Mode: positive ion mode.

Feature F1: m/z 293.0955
strong (>30%): 114.053 [C5H8NO2+ loss of C5H9NO6] 132.063 160.061 [C6H10NO4+ loss of C4H7NO4]
medium (5-30%): 101.042 102.052 115.056 133.065 293.098 [C10H17N2O8+ (precursor)]
Call: [M+H]+, C10H16N2O8, O=C(O)CN(CCN(CC(=O)O)CC(=O)O)CC(=O)O, EDTA [level 2]. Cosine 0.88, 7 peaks. Observed at 4.6 min.

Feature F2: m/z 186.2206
strong (>30%): 130.158 [C8H20N+ loss of C4H8]
medium (5-30%): 128.141 131.148 186.222 [C12H28N+ (precursor)]
weak (<5%): 129.148 181.820
Call: Composition C12H28N+; not identified further. Observed at 7.4 min.

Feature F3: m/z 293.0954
strong (>30%): 114.053 132.065 [C5H10NO3+ loss of C5H7NO5]
medium (5-30%): 101.039 102.054 [C4H8NO2+ loss of C6H9NO6] 115.060 133.072 160.062 [C9H8N2O+•]
Call: Best structure, with high confidence: EDTA, O=C(O)CN(CCN(CC(=O)O)CC(=O)O)CC(=O)O (C10H16N2O8, [M+H]+). Observed at 5.0 min.
Candidates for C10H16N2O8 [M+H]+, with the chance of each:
EDTA, O=C(O)CN(CCN(CC(=O)O)CC(=O)O)CC(=O)O 0.94
none of these 0.06

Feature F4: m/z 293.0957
strong (>30%): 132.064 [C5H10NO3+ loss of C5H7NO5] 160.061 [C9H8N2O+•] 293.096 [C10H17N2O8+ (precursor)]
medium (5-30%): 102.053 114.054 [C5H8NO2+ loss of C5H9NO6] 133.065 247.089
Call: Best structure, with high confidence: EDTA, O=C(O)CN(CCN(CC(=O)O)CC(=O)O)CC(=O)O (C10H16N2O8, [M+H]+). Observed at 4.2 min.
Candidates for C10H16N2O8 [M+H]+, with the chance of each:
EDTA, O=C(O)CN(CCN(CC(=O)O)CC(=O)O)CC(=O)O 0.94
none of these 0.06

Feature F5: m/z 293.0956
strong (>30%): 114.056 132.064 [C5H10NO3+ loss of C5H7NO5] 160.063 [C9H8N2O+•]
medium (5-30%): 86.056 101.045 102.051 134.043 [C4H8NO4+ loss of C6H9NO4] 293.097 [C10H17N2O8+ (precursor)]
weak (<5%): 161.069 [C9H9N2O+ loss of CH8O7]
Call: Best structure, with high confidence: EDTA, O=C(O)CN(CCN(CC(=O)O)CC(=O)O)CC(=O)O (C10H16N2O8, [M+H]+). Observed at 4.7 min.
Candidates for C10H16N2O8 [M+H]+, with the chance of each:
EDTA, O=C(O)CN(CCN(CC(=O)O)CC(=O)O)CC(=O)O 0.93
none of these 0.07

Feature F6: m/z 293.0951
strong (>30%): 114.054 [C5H8NO2+ loss of C5H9NO6] 132.065 [C5H10NO3+ loss of C5H7NO5] 160.060 [C6H10NO4+ loss of C4H7NO4] 293.099 [C10H17N2O8+ (precursor)]
medium (5-30%): 101.046 102.052 103.052
weak (<5%): 98.049 100.040 104.061 115.951
Call: Best structure, with high confidence: EDTA, O=C(O)CN(CCN(CC(=O)O)CC(=O)O)CC(=O)O (C10H16N2O8, [M+H]+). Observed at 5.5 min.
Candidates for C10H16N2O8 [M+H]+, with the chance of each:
EDTA, O=C(O)CN(CCN(CC(=O)O)CC(=O)O)CC(=O)O 0.93
none of these 0.07

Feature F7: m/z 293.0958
strong (>30%): 114.055 [C5H8NO2+ loss of C5H9NO6] 132.065 [C5H10NO3+ loss of C5H7NO5] 160.061 [C9H8N2O+•]
medium (5-30%): 86.054 101.044 102.058 103.053 [C8H7+ loss of C2H10N2O8] 293.099 [C10H17N2O8+ (precursor)]
weak (<5%): 88.036 133.074 134.074
Call: Best structure, with high confidence: EDTA, O=C(O)CN(CCN(CC(=O)O)CC(=O)O)CC(=O)O (C10H16N2O8, [M+H]+). Observed at 5.7 min.
Candidates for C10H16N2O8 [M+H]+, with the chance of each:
EDTA, O=C(O)CN(CCN(CC(=O)O)CC(=O)O)CC(=O)O 0.91
none of these 0.09

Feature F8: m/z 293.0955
strong (>30%): 114.055 [C5H8NO2+ loss of C5H9NO6] 132.065 [C5H10NO3+ loss of C5H7NO5] 160.060 [C6H10NO4+ loss of C4H7NO4]
medium (5-30%): 101.042 102.051 133.063 161.056 293.094 [C10H17N2O8+ (precursor)]
Call: Best structure, with high confidence: EDTA, O=C(O)CN(CCN(CC(=O)O)CC(=O)O)CC(=O)O (C10H16N2O8, [M+H]+). Likely class: Carboxylic acids and derivatives. Observed at 4.1 min.
Candidates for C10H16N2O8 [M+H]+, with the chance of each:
EDTA, O=C(O)CN(CCN(CC(=O)O)CC(=O)O)CC(=O)O 0.95
none of these 0.05

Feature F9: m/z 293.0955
strong (>30%): 114.054 [C5H8NO2+ loss of C5H9NO6] 132.065 [C5H10NO3+ loss of C5H7NO5] 160.060 [C6H10NO4+ loss of C4H7NO4] 293.098 [C10H17N2O8+ (precursor)]
medium (5-30%): 102.048 133.064 [C9H9O+ loss of CH8N2O7] 161.063
weak (<5%): 101.043
Call: Best structure, with high confidence: EDTA, O=C(O)CN(CCN(CC(=O)O)CC(=O)O)CC(=O)O (C10H16N2O8, [M+H]+). Likely class: Carboxylic acids and derivatives. Observed at 4.0 min.
Candidates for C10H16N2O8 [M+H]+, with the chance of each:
EDTA, O=C(O)CN(CCN(CC(=O)O)CC(=O)O)CC(=O)O 0.95
none of these 0.05

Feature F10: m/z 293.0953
strong (>30%): 114.052 132.063 160.060 [C6H10NO4+ loss of C4H7NO4] 293.097 [C10H17N2O8+ (precursor)]
medium (5-30%): 102.051 104.066 133.063
weak (<5%): 101.044
Call: Putatively EDTA (C10H16N2O8, [M+H]+): O=C(O)CN(CCN(CC(=O)O)CC(=O)O)CC(=O)O. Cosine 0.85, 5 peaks. Observed at 4.1 min.

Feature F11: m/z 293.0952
strong (>30%): 114.053 132.065 [C5H10NO3+ loss of C5H7NO5] 160.058 293.099 [C10H17N2O8+ (precursor)]
medium (5-30%): 101.042 102.053 [C4H8NO2+ loss of C6H9NO6] 115.050 161.068
weak (<5%): 133.060
Call: Neutral formula C10H16N2O8 ([M+H]+); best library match EDTA, SMILES O=C(O)CN(CCN(CC(=O)O)CC(=O)O)CC(=O)O. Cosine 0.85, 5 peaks. Observed at 4.4 min.

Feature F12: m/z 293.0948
strong (>30%): 132.065 [C5H10NO3+ loss of C5H7NO5] 160.060 [C6H10NO4+ loss of C4H7NO4]
medium (5-30%): 101.043 102.056 114.052 133.072 293.096 [C10H17N2O8+ (precursor)]
weak (<5%): 103.055
Call: Best structure, with high confidence: EDTA, O=C(O)CN(CCN(CC(=O)O)CC(=O)O)CC(=O)O (C10H16N2O8, [M+H]+). Observed at 5.2 min.
Candidates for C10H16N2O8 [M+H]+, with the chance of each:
EDTA, O=C(O)CN(CCN(CC(=O)O)CC(=O)O)CC(=O)O 0.94
none of these 0.06

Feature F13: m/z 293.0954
strong (>30%): 114.052 132.065 [C5H10NO3+ loss of C5H7NO5] 160.063 [C9H8N2O+•] 293.095 [C10H17N2O8+ (precursor)]
medium (5-30%): 101.037 [C8H5+ loss of C2H12N2O8] 102.054 [C4H8NO2+ loss of C6H9NO6] 115.056
weak (<5%): 100.032 133.080 161.059
Call: Best structure, with high confidence: EDTA, O=C(O)CN(CCN(CC(=O)O)CC(=O)O)CC(=O)O (C10H16N2O8, [M+H]+). Observed at 4.6 min.
Candidates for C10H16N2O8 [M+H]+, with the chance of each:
EDTA, O=C(O)CN(CCN(CC(=O)O)CC(=O)O)CC(=O)O 0.93
none of these 0.07

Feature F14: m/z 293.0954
strong (>30%): 132.065 [C5H10NO3+ loss of C5H7NO5] 160.060 [C6H10NO4+ loss of C4H7NO4] 293.095 [C10H17N2O8+ (precursor)]
medium (5-30%): 101.043 102.051 114.054 [C5H8NO2+ loss of C5H9NO6] 115.060 133.067 161.066
Call: Best structure, with high confidence: EDTA, O=C(O)CN(CCN(CC(=O)O)CC(=O)O)CC(=O)O (C10H16N2O8, [M+H]+). Observed at 4.8 min.
Candidates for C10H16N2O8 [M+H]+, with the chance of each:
EDTA, O=C(O)CN(CCN(CC(=O)O)CC(=O)O)CC(=O)O 0.94
none of these 0.06

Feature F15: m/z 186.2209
strong (>30%): 130.158 [C8H20N+ loss of C4H8] 186.221 [C12H28N+ (precursor)]
medium (5-30%): 97.042 109.113 110.008 129.835 131.165
Call: Composition C12H28N+; not identified further. Likely class: Organonitrogen compounds. Observed at 7.5 min.

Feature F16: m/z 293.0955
strong (>30%): 114.052 132.064 [C5H10NO3+ loss of C5H7NO5] 160.060 [C6H10NO4+ loss of C4H7NO4]
medium (5-30%): 101.043 102.052 133.066
Call: Best structure, with high confidence: EDTA, O=C(O)CN(CCN(CC(=O)O)CC(=O)O)CC(=O)O (C10H16N2O8, [M+H]+). Likely class: Carboxylic acids and derivatives. Observed at 4.0 min.
Candidates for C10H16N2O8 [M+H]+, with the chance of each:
EDTA, O=C(O)CN(CCN(CC(=O)O)CC(=O)O)CC(=O)O 0.95
none of these 0.05

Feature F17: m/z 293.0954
strong (>30%): 102.052 114.053 [C5H8NO2+ loss of C5H9NO6] 132.064 [C5H10NO3+ loss of C5H7NO5] 160.062 [C9H8N2O+•]
medium (5-30%): 86.053 100.043 101.043 104.064 133.066 134.045 [C4H8NO4+ loss of C6H9NO4]
weak (<5%): 109.098 115.061 115.957 161.061 258.092
Call: Best structure, with high confidence: EDTA, O=C(O)CN(CCN(CC(=O)O)CC(=O)O)CC(=O)O (C10H16N2O8, [M+H]+). Observed at 5.2 min.
Candidates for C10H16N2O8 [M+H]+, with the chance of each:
EDTA, O=C(O)CN(CCN(CC(=O)O)CC(=O)O)CC(=O)O 0.93
none of these 0.07

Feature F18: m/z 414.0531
strong (>30%): 125.001 [C4FN3O+•] 126.009 [C4HFN3O+] 285.007 293.085 370.056 396.042 [C17H8F2N7OS+ loss of H2O]
medium (5-30%): 100.014 111.016 112.015 113.013 116.967 [C3FNOS+•] 129.044 [C8H5N2+] 241.044 258.020 278.028 [C11H6F2N5S+ loss of C6H4N2O2] 280.033 302.019 324.005 325.064 336.054 395.183 404.276
Call: Level 4: C17H9F2N7O2S | [M+H]+. Observed at 7.2 min.

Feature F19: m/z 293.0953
strong (>30%): 132.064 [C5H10NO3+ loss of C5H7NO5] 160.062 [C9H8N2O+•]
medium (5-30%): 101.042 102.051 114.055 [C5H8NO2+ loss of C5H9NO6] 133.063 [C9H9O+ loss of CH8N2O7]
Call: Best structure, with high confidence: EDTA, O=C(O)CN(CCN(CC(=O)O)CC(=O)O)CC(=O)O (C10H16N2O8, [M+H]+). Observed at 4.9 min.
Candidates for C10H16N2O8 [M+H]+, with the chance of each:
EDTA, O=C(O)CN(CCN(CC(=O)O)CC(=O)O)CC(=O)O 0.95
none of these 0.05

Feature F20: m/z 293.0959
strong (>30%): 114.055 [C5H8NO2+ loss of C5H9NO6] 132.064 [C5H10NO3+ loss of C5H7NO5] 160.062 [C9H8N2O+•] 293.097 [C10H17N2O8+ (precursor)]
medium (5-30%): 101.043 102.051
Call: Best structure, with high confidence: EDTA, O=C(O)CN(CCN(CC(=O)O)CC(=O)O)CC(=O)O (C10H16N2O8, [M+H]+). Likely class: Carboxylic acids and derivatives. Observed at 3.9 min.
Candidates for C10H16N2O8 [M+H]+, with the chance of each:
EDTA, O=C(O)CN(CCN(CC(=O)O)CC(=O)O)CC(=O)O 0.94
none of these 0.06

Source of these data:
Organism or sample type: Homo sapiens
Acquired on: micrOTOF-Q II
Dataset: Study on the metabolomics and lipidomics approach of cells infected by SARS-CoV-2 virus
Repository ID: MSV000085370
